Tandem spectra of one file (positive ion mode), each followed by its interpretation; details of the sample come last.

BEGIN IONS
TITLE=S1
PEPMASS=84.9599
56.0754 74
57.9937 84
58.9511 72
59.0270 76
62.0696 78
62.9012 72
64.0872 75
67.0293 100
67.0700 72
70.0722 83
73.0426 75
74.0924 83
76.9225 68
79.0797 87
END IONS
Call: No confident match or formula. RT = 5.4 min CE 35.

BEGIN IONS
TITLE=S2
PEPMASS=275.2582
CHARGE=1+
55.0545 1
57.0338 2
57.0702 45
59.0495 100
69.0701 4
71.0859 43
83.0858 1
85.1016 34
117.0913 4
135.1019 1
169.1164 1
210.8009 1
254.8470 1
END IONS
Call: Likely formula C16H34O3 ([M+H]+, ion C16H35O3+). RT = 5.4 min CE 35.
Candidates for C16H34O3 [M+H]+, with the chance of each: 1-(1-decoxypropan-2-yloxy)propan-2-ol, CCCCCCCCCCOCC(C)OCC(C)O, p=11%; CC(C)CCCC(C)CCOCC(C)OCC(C)O (in silico), p=8%; none of these, p=81%
Peak formulas, by exact mass: 117.0913 = C6H13O2+; 85.1016 = C6H13+; 71.0859 = C5H11+; 59.0495 = C3H7O+; 57.0702 = C4H9+

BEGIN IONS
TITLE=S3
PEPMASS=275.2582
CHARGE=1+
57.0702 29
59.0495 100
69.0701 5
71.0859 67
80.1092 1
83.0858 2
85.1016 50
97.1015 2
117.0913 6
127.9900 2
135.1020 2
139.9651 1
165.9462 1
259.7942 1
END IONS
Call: Likely formula C16H34O3 ([M+H]+, ion C16H35O3+). RT = 5.2 min CE 35.
Candidates for C16H34O3 [M+H]+, with the chance of each: 1-(1-decoxypropan-2-yloxy)propan-2-ol, CCCCCCCCCCOCC(C)OCC(C)O, p=11%; CC(C)CCCC(C)CCOCC(C)OCC(C)O (in silico), p=8%; none of these, p=81%
Peak formulas, by exact mass: 117.0913 = C6H13O2+; 85.1016 = C6H13+; 71.0859 = C5H11+; 69.0701 = C5H9+; 59.0495 = C3H7O+; 57.0702 = C4H9+

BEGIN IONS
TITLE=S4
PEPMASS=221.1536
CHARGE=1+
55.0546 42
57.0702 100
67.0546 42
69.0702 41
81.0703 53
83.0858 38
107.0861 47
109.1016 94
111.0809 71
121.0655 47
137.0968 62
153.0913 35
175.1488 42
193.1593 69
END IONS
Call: Composition C14H21O2+; not identified further. RT = 5.3 min CE 35.
Peak formulas, by exact mass: 193.1593 = C13H21O+ (CO lost); 175.1488 = C13H19+ (CH2O2 lost); 153.0913 = C9H13O2+ (C5H8 lost); 137.0968 = C9H13O+ (C5H8O lost); 121.0655 = C8H9O+; 111.0809 = C7H11O+; 109.1016 = C8H13+; 107.0861 = C8H11+; 83.0858 = C6H11+; 81.0703 = C6H9+; 69.0702 = C5H9+; 67.0546 = C5H7+; 57.0702 = C4H9+; 55.0546 = C4H7+

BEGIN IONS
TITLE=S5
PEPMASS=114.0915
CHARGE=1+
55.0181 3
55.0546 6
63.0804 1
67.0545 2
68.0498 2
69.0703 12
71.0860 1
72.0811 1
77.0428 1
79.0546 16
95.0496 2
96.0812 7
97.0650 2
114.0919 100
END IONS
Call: Composition C6H12NO+; not identified further. RT = 5.5 min CE 35.
Peak formulas, by exact mass: 114.0919 = C6H12NO+ (precursor); 97.0650 = C6H9O+ (NH3 lost); 96.0812 = C6H10N+ (H2O lost); 79.0546 = C6H7+ (H2O + NH3 lost); 72.0811 = C4H10N+ (C2H2O lost); 71.0860 = C5H11+ (HNCO lost); 69.0703 = C5H9+ (CH3NO lost); 68.0498 = C4H6N+ (C2H6O lost); 67.0545 = C5H7+ (CH5NO lost); 55.0546 = C4H7+ (C2H5NO lost); 55.0181 = C3H3O+ (C3H9N lost)

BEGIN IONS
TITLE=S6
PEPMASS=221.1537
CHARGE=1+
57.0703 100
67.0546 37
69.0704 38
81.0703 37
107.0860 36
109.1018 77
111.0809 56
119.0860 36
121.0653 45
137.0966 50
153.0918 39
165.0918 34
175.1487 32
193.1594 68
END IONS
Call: Composition C14H21O2+; not identified further. RT = 5.4 min CE 35.
Peak formulas, by exact mass: 193.1594 = C13H21O+ (CO lost); 175.1487 = C13H19+ (CH2O2 lost); 165.0918 = C10H13O2+ (C4H8 lost); 153.0918 = C9H13O2+ (C5H8 lost); 137.0966 = C9H13O+ (C5H8O lost); 121.0653 = C8H9O+; 119.0860 = C9H11+; 111.0809 = C7H11O+; 109.1018 = C8H13+; 107.0860 = C8H11+; 81.0703 = C6H9+; 69.0704 = C5H9+; 67.0546 = C5H7+; 57.0703 = C4H9+

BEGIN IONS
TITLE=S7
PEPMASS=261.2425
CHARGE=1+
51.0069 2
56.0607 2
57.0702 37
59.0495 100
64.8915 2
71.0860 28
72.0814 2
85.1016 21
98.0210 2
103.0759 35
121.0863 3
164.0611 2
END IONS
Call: Likely formula C15H32O3 ([M+H]+, ion C15H33O3+). Likely class: Organooxygen compounds. RT = 5.3 min CE 35.
Candidates for C15H32O3 [M+H]+, with the chance of each: 1-[2-(2-methoxyethoxy)ethoxy]decane, CCCCCCCCCCOCCOCCOC, p=45%; none of these, p=55%
Peak formulas, by exact mass: 103.0759 = C5H11O2+; 85.1016 = C6H13+; 71.0860 = C5H11+; 59.0495 = C3H7O+; 57.0702 = C4H9+

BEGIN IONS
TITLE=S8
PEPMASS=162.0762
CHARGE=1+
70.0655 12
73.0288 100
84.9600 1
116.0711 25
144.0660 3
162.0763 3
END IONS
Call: Composition C6H12NO4+; not identified further. RT = 5.4 min CE 35.
Peak formulas, by exact mass: 162.0763 = C6H12NO4+ (precursor); 116.0711 = C5H10NO2+ (CH2O2 lost); 73.0288 = C3H5O2+ (C3H7NO2 lost); 70.0655 = C4H8N+ (C2H4O4 lost)

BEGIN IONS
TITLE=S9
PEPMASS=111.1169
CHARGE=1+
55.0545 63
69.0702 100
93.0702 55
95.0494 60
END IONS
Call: Composition C8H15+; not identified further. RT = 5.3 min CE 35.
Peak formulas, by exact mass: 69.0702 = C5H9+ (C3H6 lost); 55.0545 = C4H7+ (C4H8 lost)

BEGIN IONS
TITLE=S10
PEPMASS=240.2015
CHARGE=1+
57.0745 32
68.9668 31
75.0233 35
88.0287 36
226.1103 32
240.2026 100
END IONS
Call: Unassigned. RT = 5.2 min CE 35.

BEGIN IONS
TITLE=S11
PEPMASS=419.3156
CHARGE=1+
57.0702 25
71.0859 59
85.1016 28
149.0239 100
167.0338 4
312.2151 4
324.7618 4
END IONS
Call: Level 4: C26H42O4 | [M+H]+. RT = 5.2 min CE 35.
Peak formulas, by exact mass: 167.0338 = C8H7O4+; 149.0239 = C8H5O3+; 85.1016 = C6H13+; 71.0859 = C5H11+; 57.0702 = C4H9+

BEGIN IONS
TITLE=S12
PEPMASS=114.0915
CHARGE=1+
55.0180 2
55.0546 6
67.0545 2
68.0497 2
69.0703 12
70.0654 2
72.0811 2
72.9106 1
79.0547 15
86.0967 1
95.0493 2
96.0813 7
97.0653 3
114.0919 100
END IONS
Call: Composition C6H12NO+; not identified further. RT = 5.3 min CE 35.
Peak formulas, by exact mass: 114.0919 = C6H12NO+ (precursor); 97.0653 = C6H9O+ (NH3 lost); 96.0813 = C6H10N+ (H2O lost); 86.0967 = C5H12N+ (CO lost); 79.0547 = C6H7+ (H2O + NH3 lost); 72.0811 = C4H10N+ (C2H2O lost); 70.0654 = C4H8N+ (C2H4O lost); 69.0703 = C5H9+ (CH3NO lost); 68.0497 = C4H6N+ (C2H6O lost); 67.0545 = C5H7+ (CH5NO lost); 55.0546 = C4H7+ (C2H5NO lost); 55.0180 = C3H3O+ (C3H9N lost)

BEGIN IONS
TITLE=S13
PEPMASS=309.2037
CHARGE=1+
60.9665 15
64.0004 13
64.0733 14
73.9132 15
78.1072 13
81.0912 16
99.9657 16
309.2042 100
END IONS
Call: Unknown. RT = 5.4 min CE 35.

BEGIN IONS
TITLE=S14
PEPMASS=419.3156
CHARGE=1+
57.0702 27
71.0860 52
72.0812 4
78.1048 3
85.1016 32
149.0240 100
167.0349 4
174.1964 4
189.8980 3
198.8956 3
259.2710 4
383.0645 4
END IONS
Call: Formula only (level 4): C26H42O4, [M+H]+. RT = 5.5 min CE 35.
Peak formulas, by exact mass: 167.0349 = C8H7O4+; 149.0240 = C8H5O3+; 85.1016 = C6H13+; 71.0860 = C5H11+; 57.0702 = C4H9+

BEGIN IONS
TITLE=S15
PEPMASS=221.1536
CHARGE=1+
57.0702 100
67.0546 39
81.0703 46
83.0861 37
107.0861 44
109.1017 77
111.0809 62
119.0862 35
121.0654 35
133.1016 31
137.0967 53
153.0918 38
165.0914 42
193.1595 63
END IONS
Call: Composition C14H21O2+; not identified further. RT = 5.2 min CE 35.
Peak formulas, by exact mass: 193.1595 = C13H21O+ (CO lost); 165.0914 = C10H13O2+ (C4H8 lost); 153.0918 = C9H13O2+ (C5H8 lost); 137.0967 = C9H13O+ (C5H8O lost); 133.1016 = C10H13+ (C4H8O2 lost); 121.0654 = C8H9O+; 119.0862 = C9H11+; 111.0809 = C7H11O+; 109.1017 = C8H13+; 107.0861 = C8H11+; 83.0861 = C6H11+; 81.0703 = C6H9+; 67.0546 = C5H7+; 57.0702 = C4H9+

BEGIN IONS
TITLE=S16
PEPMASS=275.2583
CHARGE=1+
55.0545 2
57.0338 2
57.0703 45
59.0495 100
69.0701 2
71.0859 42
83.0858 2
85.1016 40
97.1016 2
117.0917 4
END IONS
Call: Likely formula C16H34O3 ([M+H]+, ion C16H35O3+). RT = 5.3 min CE 35.
Candidates for C16H34O3 [M+H]+, with the chance of each: 1-(1-decoxypropan-2-yloxy)propan-2-ol, CCCCCCCCCCOCC(C)OCC(C)O, p=11%; CC(C)CCCC(C)CCOCC(C)OCC(C)O (in silico), p=8%; none of these, p=81%
Peak formulas, by exact mass: 117.0917 = C6H13O2+; 85.1016 = C6H13+; 71.0859 = C5H11+; 59.0495 = C3H7O+; 57.0703 = C4H9+

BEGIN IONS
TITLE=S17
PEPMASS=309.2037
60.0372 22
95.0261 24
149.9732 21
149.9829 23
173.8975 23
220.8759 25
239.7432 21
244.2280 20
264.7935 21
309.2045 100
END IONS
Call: No confident match or formula. RT = 5.3 min CE 35.

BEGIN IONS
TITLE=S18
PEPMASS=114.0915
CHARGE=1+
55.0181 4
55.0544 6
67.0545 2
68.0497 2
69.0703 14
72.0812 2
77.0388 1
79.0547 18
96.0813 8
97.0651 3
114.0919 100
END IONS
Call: Composition C6H12NO+; not identified further. RT = 5.2 min CE 35.
Peak formulas, by exact mass: 114.0919 = C6H12NO+ (precursor); 97.0651 = C6H9O+ (NH3 lost); 96.0813 = C6H10N+ (H2O lost); 79.0547 = C6H7+ (H2O + NH3 lost); 72.0812 = C4H10N+ (C2H2O lost); 69.0703 = C5H9+ (CH3NO lost); 68.0497 = C4H6N+ (C2H6O lost); 67.0545 = C5H7+ (CH5NO lost); 55.0544 = C4H7+ (C2H5NO lost); 55.0181 = C3H3O+ (C3H9N lost)

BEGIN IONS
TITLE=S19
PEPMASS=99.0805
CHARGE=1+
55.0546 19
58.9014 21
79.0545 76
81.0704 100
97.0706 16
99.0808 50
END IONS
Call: Likely formula C6H10O ([M+H]+, ion C6H11O+). RT = 5.3 min CE 35.
Candidates for C6H10O [M+H]+, with the chance of each: Cyclohexanone, O=C1CCCCC1, p=33%; 2-methylcyclopentanone, CC1CCCC1=O, p=4%; cyclohex-2-en-1-ol, OC1C=CCCC1, p=3%; none of these, p=60%
Peak formulas, by exact mass: 99.0808 = C6H11O+ (precursor); 81.0704 = C6H9+ (H2O lost); 55.0546 = C4H7+ (C2H4O lost)

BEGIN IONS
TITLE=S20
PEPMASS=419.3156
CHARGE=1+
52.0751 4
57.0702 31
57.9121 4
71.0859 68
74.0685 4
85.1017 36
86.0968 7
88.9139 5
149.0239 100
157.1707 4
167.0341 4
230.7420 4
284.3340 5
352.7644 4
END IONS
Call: Formula C26H42O4 ([M+H]+), rings plus double bonds: 6. No structure assigned. RT = 5.3 min CE 35.
Peak formulas, by exact mass: 149.0239 = C8H5O3+; 85.1017 = C6H13+; 71.0859 = C5H11+; 57.0702 = C4H9+

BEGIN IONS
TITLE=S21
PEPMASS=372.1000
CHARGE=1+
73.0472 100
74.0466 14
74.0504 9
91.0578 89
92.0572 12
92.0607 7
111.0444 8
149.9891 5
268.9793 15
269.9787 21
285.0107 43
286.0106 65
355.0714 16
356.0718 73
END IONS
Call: Not annotated. RT = 5.2 min CE 35.

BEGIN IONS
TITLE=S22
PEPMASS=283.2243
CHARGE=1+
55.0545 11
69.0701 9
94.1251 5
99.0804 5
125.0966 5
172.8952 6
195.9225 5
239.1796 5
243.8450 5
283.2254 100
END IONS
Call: Likely formula C15H32O3 ([M+Na]+, ion C15H32NaO3+). Likely class: Organooxygen compounds. This ion alone may not settle the call. RT = 5.3 min CE 35.
Peak formulas, by exact mass: 283.2254 = C15H32NaO3+ (precursor); 125.0966 = C8H13O+; 99.0804 = C6H11O+; 69.0701 = C5H9+; 55.0545 = C4H7+

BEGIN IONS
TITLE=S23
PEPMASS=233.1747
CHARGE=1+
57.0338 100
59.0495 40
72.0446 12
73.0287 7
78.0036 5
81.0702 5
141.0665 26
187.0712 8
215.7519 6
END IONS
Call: Composition C12H25O4+; not identified further. RT = 5.2 min CE 35.
Peak formulas, by exact mass: 81.0702 = C6H9+; 73.0287 = C3H5O2+; 59.0495 = C3H7O+; 57.0338 = C3H5O+

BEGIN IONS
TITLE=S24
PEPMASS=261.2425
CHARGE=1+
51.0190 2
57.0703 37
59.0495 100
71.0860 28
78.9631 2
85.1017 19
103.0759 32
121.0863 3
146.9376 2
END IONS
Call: Likely formula C15H32O3 ([M+H]+, ion C15H33O3+). Likely class: Organooxygen compounds. RT = 5.4 min CE 35.
Candidates for C15H32O3 [M+H]+, with the chance of each: 1-[2-(2-methoxyethoxy)ethoxy]decane, CCCCCCCCCCOCCOCCOC, p=45%; none of these, p=55%
Peak formulas, by exact mass: 103.0759 = C5H11O2+; 85.1017 = C6H13+; 71.0860 = C5H11+; 59.0495 = C3H7O+; 57.0703 = C4H9+

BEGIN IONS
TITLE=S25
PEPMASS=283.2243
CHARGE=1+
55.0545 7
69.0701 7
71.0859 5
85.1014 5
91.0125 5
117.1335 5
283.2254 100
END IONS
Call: Likely formula C15H32O3 ([M+Na]+, ion C15H32NaO3+). Likely class: Organooxygen compounds. This ion alone may not settle the call. RT = 5.3 min CE 35.
Peak formulas, by exact mass: 283.2254 = C15H32NaO3+ (precursor); 85.1014 = C6H13+; 71.0859 = C5H11+; 69.0701 = C5H9+; 55.0545 = C4H7+

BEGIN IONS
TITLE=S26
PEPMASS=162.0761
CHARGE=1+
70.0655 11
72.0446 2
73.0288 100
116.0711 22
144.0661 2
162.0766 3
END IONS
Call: Composition C6H12NO4+; not identified further. RT = 5.3 min CE 35.
Peak formulas, by exact mass: 162.0766 = C6H12NO4+ (precursor); 116.0711 = C5H10NO2+ (CH2O2 lost); 73.0288 = C3H5O2+ (C3H7NO2 lost); 70.0655 = C4H8N+ (C2H4O4 lost)

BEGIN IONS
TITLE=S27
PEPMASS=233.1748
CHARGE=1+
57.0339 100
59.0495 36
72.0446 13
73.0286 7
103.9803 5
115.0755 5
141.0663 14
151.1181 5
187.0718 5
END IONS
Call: Composition C12H25O4+; not identified further. RT = 5.3 min CE 35.
Peak formulas, by exact mass: 115.0755 = C6H11O2+; 73.0286 = C3H5O2+; 59.0495 = C3H7O+; 57.0339 = C3H5O+

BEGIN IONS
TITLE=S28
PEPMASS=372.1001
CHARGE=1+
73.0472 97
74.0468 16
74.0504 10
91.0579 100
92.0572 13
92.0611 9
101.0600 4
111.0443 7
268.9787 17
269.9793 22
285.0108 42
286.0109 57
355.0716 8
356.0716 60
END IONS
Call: Unassigned. RT = 5.3 min CE 35.

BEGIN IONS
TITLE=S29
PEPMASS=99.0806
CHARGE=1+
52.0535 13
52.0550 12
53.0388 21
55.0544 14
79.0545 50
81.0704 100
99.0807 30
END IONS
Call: Composition C6H11O+; not identified further. RT = 5.4 min CE 35.
Peak formulas, by exact mass: 99.0807 = C6H11O+ (precursor); 81.0704 = C6H9+ (H2O lost); 55.0544 = C4H7+ (C2H4O lost); 53.0388 = C4H5+ (C2H6O lost)

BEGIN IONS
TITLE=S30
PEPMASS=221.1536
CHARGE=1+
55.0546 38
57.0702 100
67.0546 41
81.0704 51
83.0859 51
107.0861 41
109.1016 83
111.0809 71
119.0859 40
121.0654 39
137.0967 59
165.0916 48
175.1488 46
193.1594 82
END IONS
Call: Composition C14H21O2+; not identified further. RT = 5.3 min CE 35.
Peak formulas, by exact mass: 193.1594 = C13H21O+ (CO lost); 175.1488 = C13H19+ (CH2O2 lost); 165.0916 = C10H13O2+ (C4H8 lost); 137.0967 = C9H13O+ (C5H8O lost); 121.0654 = C8H9O+; 119.0859 = C9H11+; 111.0809 = C7H11O+; 109.1016 = C8H13+; 107.0861 = C8H11+; 83.0859 = C6H11+; 81.0704 = C6H9+; 67.0546 = C5H7+; 57.0702 = C4H9+; 55.0546 = C4H7+

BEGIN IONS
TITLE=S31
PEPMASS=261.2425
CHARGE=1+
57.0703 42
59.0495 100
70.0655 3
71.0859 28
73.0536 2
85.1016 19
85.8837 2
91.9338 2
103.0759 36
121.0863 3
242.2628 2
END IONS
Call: Likely formula C15H32O3 ([M+H]+, ion C15H33O3+). Likely class: Organooxygen compounds. RT = 5.2 min CE 35.
Candidates for C15H32O3 [M+H]+, with the chance of each: 1-[2-(2-methoxyethoxy)ethoxy]decane, CCCCCCCCCCOCCOCCOC, p=45%; none of these, p=55%
Peak formulas, by exact mass: 103.0759 = C5H11O2+; 85.1016 = C6H13+; 71.0859 = C5H11+; 59.0495 = C3H7O+; 57.0703 = C4H9+

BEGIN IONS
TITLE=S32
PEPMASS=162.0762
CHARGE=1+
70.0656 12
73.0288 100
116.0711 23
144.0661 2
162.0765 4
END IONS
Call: Composition C6H12NO4+; not identified further. RT = 5.3 min CE 35.
Peak formulas, by exact mass: 162.0765 = C6H12NO4+ (precursor); 116.0711 = C5H10NO2+ (CH2O2 lost); 73.0288 = C3H5O2+ (C3H7NO2 lost); 70.0656 = C4H8N+ (C2H4O4 lost)

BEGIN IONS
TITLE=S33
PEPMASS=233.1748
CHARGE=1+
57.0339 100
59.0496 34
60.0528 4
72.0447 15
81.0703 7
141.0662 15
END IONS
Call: Composition C12H25O4+; not identified further. RT = 5.4 min CE 35.
Peak formulas, by exact mass: 81.0703 = C6H9+; 59.0496 = C3H7O+; 57.0339 = C3H5O+

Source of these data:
Source: Vibrio cholerae
Acquired on: Thermo Fusion Orbitrap
Strain: N16961 background
Method: rp pos
Material: bacterial cells
Run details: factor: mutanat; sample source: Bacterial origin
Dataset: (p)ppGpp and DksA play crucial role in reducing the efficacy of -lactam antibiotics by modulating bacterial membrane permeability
